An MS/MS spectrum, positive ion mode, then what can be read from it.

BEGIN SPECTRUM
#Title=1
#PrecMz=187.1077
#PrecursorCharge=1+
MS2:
152.069  6
149.029  4
140.069  4
137.046  9
130.086  12 "C6H12NO2+"
128.069  20
125.048  7
119.018  5
117.074  10
116.987  7
116.972  3
116.071  100 "C5H10NO2+"
114.059  4
111.046  6
110.071  4
110.037  4
109.052  4
105.003  3
101.010  6
98.975  18
96.044  8 "C5H6NO+"
86.095  5
84.961  14
84.081  20 "C5H10N+"
84.045  5
83.069  4
82.066  17 "C5H8N+"
81.047  4
END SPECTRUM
The ion is C8H15N2O3+. Observed at 0.7 min.
Structure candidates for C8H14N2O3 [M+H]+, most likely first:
Alanyl-proline, CC(N)C(=O)N1CCCC1C(=O)O: 0.41
1-[2-(methylamino)acetyl]pyrrolidine-2-carboxylic acid, CNCC(=O)N1CCCC1C(=O)O: 0.09
not listed: 0.50

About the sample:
Organism: Kyphosus cinerascens
Acquired on: maXis
Preparation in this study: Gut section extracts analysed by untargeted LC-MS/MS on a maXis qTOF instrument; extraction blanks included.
Material: gut (foregut or midgut)
Setting: wild-caught
Treatment: wild diet
Title: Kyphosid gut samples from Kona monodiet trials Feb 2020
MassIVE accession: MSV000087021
